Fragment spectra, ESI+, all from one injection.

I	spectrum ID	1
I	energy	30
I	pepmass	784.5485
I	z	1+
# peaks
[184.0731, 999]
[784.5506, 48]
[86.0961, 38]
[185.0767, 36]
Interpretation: Best ion formula, uncertain: C43H79NO9P+. RT 363 s.
Peaks: 184.0731 C5H15NO4P+ | 784.5506 precursor

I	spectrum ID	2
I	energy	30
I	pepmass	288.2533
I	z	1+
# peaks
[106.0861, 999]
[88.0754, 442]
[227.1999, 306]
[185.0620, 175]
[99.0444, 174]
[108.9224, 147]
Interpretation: [M+H]+ of C16H33NO3: Lauryl diethanolamide, CCCCCCCCCCCC(=O)N(CCO)CCO, or an isomer much like it. RT 363 s.
Ranked candidates for C16H33NO3 [M+H]+: Lauryl diethanolamide, CCCCCCCCCCCC(=O)N(CCO)CCO, p=0.16 | something else, p=0.84
Peaks: 88.0754 C4H10NO+ | 99.0444 C5H7O2+ | 106.0861 C4H12NO2+ | 227.1999 C14H27O2+ (loss of C2H7NO)

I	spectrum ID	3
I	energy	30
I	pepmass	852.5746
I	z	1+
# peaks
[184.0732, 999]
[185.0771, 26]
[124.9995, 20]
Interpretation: Ion formula C47H83NO10P+; adduct and structure open. RT 363 s.
Peaks: 184.0732 C5H15NO4P+

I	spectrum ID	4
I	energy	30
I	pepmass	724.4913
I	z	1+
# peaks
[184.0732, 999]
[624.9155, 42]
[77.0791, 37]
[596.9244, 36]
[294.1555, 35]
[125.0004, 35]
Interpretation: Lipid: PC 32:5 (C40H70NO8P, [M+H]+). RT 363 s.
Peaks: 184.0732 C5H15NO4P+

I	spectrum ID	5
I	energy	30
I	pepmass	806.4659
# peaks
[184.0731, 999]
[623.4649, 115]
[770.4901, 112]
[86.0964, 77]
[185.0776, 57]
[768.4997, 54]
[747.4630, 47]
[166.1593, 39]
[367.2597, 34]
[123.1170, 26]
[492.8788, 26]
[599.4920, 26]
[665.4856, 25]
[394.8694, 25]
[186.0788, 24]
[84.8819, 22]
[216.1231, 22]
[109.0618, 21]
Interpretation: Unassigned. RT 364 s.

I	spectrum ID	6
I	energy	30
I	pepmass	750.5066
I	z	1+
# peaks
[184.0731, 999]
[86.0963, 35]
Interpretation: Ion C42H73NO8P+, likely [M+H]+ of C42H72NO8P; structure open. RT 365 s.
Peaks: 184.0731 C5H15NO4P+

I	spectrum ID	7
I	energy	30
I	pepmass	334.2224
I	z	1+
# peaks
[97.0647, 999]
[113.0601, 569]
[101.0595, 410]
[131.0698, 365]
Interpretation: Ion formula C16H32NO6+; adduct and structure open. RT 365 s.
Peaks: 97.0647 C6H9O+ | 101.0595 C5H9O2+ | 113.0601 C6H9O2+ | 131.0698 C6H11O3+

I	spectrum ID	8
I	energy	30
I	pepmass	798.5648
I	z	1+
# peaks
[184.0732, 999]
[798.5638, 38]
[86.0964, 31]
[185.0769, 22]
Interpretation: [M+H]+ of PC 36:4;O, C44H80NO9P. RT 366 s.
Peaks: 184.0732 C5H15NO4P+ | 798.5638 precursor

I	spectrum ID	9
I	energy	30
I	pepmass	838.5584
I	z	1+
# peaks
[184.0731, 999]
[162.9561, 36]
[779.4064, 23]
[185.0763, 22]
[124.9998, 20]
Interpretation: Ion formula C46H81NO10P+; adduct and structure open. Class: Glycerophospholipids. RT 366 s.
Peaks: 184.0731 C5H15NO4P+

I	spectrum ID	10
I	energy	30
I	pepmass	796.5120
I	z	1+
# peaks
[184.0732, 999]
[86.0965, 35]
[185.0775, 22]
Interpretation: Ion formula C43H75NO10P+; adduct and structure open. Class: Glycerophospholipids. RT 367 s.
Ranked candidates for C43H75NO10P [M]+: CCCc1cc(C)c(CCCCCCCCC(=O)OCC(COP(=O)(O)OCC[N+](C)(C)C)OC(=O)CCCCCCCCc2oc(CCC)c(C)c2C)o1 (in silico), p=0.06 | CCCc1cc(C)c(CCCCCCCCC(=O)OC(COC(=O)CCCCCCCCc2oc(CCC)c(C)c2C)COP(=O)(O)OCC[N+](C)(C)C)o1 (in silico), p=0.05 | something else, p=0.89
Peaks: 184.0732 C5H15NO4P+

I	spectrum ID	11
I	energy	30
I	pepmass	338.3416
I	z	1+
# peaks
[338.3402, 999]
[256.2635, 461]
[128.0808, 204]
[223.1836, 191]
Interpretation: Ion formula C22H44NO+; adduct and structure open. RT 367 s.
Ranked candidates for C22H43NO [M+H]+: N-cyclohexylhexadecanamide, CCCCCCCCCCCCCCCC(=O)NC1CCCCC1, p=0.15 | something else, p=0.85
Peaks: 256.2635 C16H34NO+ (loss of C6H10) | 338.3402 precursor

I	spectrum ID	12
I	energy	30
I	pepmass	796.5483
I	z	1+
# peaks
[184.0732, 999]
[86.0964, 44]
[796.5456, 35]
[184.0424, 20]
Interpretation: Ion C44H79NO9P+, likely [M+H]+ of C44H78NO9P; structure open. Class: Glycerophospholipids. RT 368 s.
Peaks: 86.0964 C5H12N+ | 184.0732 C5H15NO4P+ | 796.5456 precursor

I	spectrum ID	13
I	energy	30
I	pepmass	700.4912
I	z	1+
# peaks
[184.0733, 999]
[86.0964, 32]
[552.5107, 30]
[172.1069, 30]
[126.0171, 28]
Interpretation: PC 30:3, C38H70NO8P, [M+H]+; phosphatidylcholine by its class-specific fragments. Only the total of carbons and double bonds is known. RT 368 s.
Peaks: 184.0733 C5H15NO4P+

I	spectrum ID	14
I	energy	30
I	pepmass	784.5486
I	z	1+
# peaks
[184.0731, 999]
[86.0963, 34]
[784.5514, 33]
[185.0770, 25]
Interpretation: Best ion formula, uncertain: C43H79NO9P+. RT 369 s.
Peaks: 184.0731 C5H15NO4P+ | 784.5514 precursor

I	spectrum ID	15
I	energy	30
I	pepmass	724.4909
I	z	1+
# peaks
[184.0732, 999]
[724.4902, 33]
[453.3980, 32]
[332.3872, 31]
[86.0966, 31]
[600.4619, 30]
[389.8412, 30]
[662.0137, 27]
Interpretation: Lipid: PC 32:5 (C40H70NO8P, [M+H]+). Sum composition; the individual chains are not resolved. RT 369 s.
Peaks: 184.0732 C5H15NO4P+ | 724.4902 precursor

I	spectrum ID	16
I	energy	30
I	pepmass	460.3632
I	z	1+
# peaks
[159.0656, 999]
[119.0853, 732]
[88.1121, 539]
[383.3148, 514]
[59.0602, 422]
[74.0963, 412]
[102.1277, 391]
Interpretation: Ion formula C25H50NO6+; adduct and structure open. RT 370 s.
Peaks: 119.0853 C9H11+ | 159.0656 C7H11O4+ | 383.3148 C23H43O4+ (loss of C2H7NO2)

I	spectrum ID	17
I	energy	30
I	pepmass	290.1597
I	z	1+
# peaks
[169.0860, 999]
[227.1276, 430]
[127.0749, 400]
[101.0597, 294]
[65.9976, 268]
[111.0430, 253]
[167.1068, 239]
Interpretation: Ion formula C13H24NO6+; adduct and structure open. RT 372 s.
Peaks: 101.0597 C5H9O2+ | 111.0430 C6H7O2+ | 127.0749 C7H11O2+ | 167.1068 C10H15O2+ | 169.0860 C9H13O3+ | 227.1276 C12H19O4+ (loss of CH5NO2)

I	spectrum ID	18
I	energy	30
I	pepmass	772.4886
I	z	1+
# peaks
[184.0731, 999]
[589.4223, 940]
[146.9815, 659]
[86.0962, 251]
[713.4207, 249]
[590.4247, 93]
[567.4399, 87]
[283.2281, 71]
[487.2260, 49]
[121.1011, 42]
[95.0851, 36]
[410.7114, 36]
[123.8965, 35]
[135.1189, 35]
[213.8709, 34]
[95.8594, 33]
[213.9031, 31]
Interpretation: Ion formula C42H72NNaO8P+; adduct and structure open. RT 373 s.
Peaks: 86.0962 C5H12N+ | 121.1011 C9H13+ | 146.9815 C2H5NaO4P+ | 567.4399 C37H59O4+

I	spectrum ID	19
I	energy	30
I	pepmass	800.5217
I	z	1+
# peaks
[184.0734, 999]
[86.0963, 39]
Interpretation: Ion C46H75NO8P+, likely [M+H]+ of C46H74NO8P; structure open. RT 374 s.
Peaks: 184.0734 C5H15NO4P+

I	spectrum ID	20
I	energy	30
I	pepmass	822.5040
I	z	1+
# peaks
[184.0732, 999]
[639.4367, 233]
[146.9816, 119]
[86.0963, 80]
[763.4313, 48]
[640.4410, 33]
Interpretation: Ion formula C46H74NNaO8P+; adduct and structure open. RT 374 s.
Peaks: 86.0963 C5H12N+ | 146.9816 C2H5NaO4P+ | 763.4313 C43H65NaO8P+ (loss of C3H9N)

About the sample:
Species: Caenorhabditis elegans
MS platform: Thermo Orbitrap ID-X Tribrid
Method: positive mode lipidomics, C18
Genotype: wild type
Time: day 1 adult
Material: whole worms (day 1 adults)
Medium: NGM plates with OP50, 51 mM NaCl
Run details: sample source: C.Elegans tissue
Project: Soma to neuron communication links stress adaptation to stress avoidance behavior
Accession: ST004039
